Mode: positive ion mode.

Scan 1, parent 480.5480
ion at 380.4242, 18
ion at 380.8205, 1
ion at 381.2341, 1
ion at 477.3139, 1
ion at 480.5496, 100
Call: Composition C33H70N+; not identified further. tR 496 s.
Candidates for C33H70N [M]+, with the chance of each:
  28% dodecyl(triheptyl)azanium, CCCCCCCCCCCC[N+](CCCCCCC)(CCCCCCC)CCCCCCC
  5% didecyl-heptyl-hexylazanium, CCCCCCCCCC[N+](CCCCCC)(CCCCCCC)CCCCCCCCCC
  67% something else
Fragment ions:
  380.4242 C26H54N+
  480.5496 C33H70N+ (precursor)

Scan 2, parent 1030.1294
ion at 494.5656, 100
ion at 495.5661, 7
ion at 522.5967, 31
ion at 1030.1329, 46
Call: No confident match or formula. tR 533 s.

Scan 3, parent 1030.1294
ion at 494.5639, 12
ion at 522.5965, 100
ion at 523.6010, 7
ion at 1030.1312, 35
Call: Not annotated. tR 513 s.

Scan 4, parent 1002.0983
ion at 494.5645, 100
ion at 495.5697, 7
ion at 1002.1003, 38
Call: No confident match or formula. tR 530 s.

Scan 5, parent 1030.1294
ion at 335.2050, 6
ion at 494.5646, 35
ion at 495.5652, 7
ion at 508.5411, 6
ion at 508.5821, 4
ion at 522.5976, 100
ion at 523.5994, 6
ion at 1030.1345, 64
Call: Unknown. tR 523 s.

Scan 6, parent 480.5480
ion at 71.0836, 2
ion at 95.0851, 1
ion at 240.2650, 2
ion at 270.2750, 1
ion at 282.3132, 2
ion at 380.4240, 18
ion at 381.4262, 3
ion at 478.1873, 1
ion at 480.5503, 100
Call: Composition C33H70N+; not identified further. Class: Organonitrogen compounds. tR 494 s.
Candidates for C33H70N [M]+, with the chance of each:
  8% dodecyl(triheptyl)azanium, CCCCCCCCCCCC[N+](CCCCCCC)(CCCCCCC)CCCCCCC
  6% didecyl-heptyl-hexylazanium, CCCCCCCCCC[N+](CCCCCC)(CCCCCCC)CCCCCCCCCC
  86% something else
Fragment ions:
  282.3132 C19H40N+
  380.4240 C26H54N+
  480.5503 C33H70N+ (precursor)

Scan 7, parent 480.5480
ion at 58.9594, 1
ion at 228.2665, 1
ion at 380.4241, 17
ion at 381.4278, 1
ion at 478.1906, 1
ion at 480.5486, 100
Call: Composition C33H70N+; not identified further. Class: Organonitrogen compounds. tR 492 s.
Candidates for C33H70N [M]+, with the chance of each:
  26% dodecyl(triheptyl)azanium, CCCCCCCCCCCC[N+](CCCCCCC)(CCCCCCC)CCCCCCC
  6% didecyl-heptyl-hexylazanium, CCCCCCCCCC[N+](CCCCCC)(CCCCCCC)CCCCCCCCCC
  68% something else
Fragment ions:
  380.4241 C26H54N+
  480.5486 C33H70N+ (precursor)

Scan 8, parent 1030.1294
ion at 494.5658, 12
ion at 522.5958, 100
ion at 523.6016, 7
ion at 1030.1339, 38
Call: No annotation. tR 517 s.

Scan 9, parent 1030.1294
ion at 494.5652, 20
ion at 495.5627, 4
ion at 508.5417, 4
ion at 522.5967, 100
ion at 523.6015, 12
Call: Unknown. tR 523 s.

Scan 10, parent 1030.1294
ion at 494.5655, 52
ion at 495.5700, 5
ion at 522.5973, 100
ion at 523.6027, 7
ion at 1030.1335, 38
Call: Not annotated. tR 529 s.

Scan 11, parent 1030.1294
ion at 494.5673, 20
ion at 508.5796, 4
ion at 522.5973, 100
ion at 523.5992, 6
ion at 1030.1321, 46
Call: No confident match or formula. tR 525 s.

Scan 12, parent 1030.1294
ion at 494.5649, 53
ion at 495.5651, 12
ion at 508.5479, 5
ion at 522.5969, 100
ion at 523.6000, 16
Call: No annotation. tR 529 s.

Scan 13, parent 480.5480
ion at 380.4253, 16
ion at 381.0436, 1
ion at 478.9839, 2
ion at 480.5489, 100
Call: Composition C33H70N+; not identified further. Class: Organonitrogen compounds. tR 498 s.
Candidates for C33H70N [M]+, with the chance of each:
  28% dodecyl(triheptyl)azanium, CCCCCCCCCCCC[N+](CCCCCCC)(CCCCCCC)CCCCCCC
  5% didecyl-heptyl-hexylazanium, CCCCCCCCCC[N+](CCCCCC)(CCCCCCC)CCCCCCCCCC
  67% something else
Fragment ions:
  380.4253 C26H54N+
  480.5489 C33H70N+ (precursor)

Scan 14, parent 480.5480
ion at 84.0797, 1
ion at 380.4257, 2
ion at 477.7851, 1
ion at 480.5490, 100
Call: Composition C33H70N+; not identified further. Class: Organonitrogen compounds. tR 498 s.
Candidates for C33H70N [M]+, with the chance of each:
  27% dodecyl(triheptyl)azanium, CCCCCCCCCCCC[N+](CCCCCCC)(CCCCCCC)CCCCCCC
  4% didecyl-heptyl-hexylazanium, CCCCCCCCCC[N+](CCCCCC)(CCCCCCC)CCCCCCCCCC
  69% something else
Fragment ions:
  380.4257 C26H54N+
  480.5490 C33H70N+ (precursor)

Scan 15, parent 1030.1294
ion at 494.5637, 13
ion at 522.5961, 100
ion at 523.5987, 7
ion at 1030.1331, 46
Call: Unknown. tR 509 s.

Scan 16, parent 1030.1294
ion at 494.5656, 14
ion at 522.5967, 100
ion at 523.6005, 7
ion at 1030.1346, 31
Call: Unassigned. tR 521 s.

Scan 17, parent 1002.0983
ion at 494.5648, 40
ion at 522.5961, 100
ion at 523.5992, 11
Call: Not annotated. tR 489 s.

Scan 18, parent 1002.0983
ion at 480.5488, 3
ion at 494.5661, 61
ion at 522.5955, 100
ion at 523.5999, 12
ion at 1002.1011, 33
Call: Not annotated. tR 489 s.

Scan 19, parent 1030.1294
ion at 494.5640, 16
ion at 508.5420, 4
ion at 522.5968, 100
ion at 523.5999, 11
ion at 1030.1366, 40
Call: Unknown. tR 519 s.

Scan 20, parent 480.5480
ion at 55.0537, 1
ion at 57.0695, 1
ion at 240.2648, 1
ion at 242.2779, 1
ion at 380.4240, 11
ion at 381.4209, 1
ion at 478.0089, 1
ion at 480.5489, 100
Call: Composition C33H70N+; not identified further. Class: Organonitrogen compounds. tR 490 s.
Candidates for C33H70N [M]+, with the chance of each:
  8% dodecyl(triheptyl)azanium, CCCCCCCCCCCC[N+](CCCCCCC)(CCCCCCC)CCCCCCC
  6% didecyl-heptyl-hexylazanium, CCCCCCCCCC[N+](CCCCCC)(CCCCCCC)CCCCCCCCCC
  86% something else
Fragment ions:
  55.0537 C4H7+
  57.0695 C4H9+
  380.4240 C26H54N+
  480.5489 C33H70N+ (precursor)

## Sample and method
Source: Phaeobacter piscinae
Mass spectrometer: 6540 Q-TOF LC/MS
Sample metadata: time: 72 h; genome: PRJNA266107; genotype: wild type; strain: S26
Title: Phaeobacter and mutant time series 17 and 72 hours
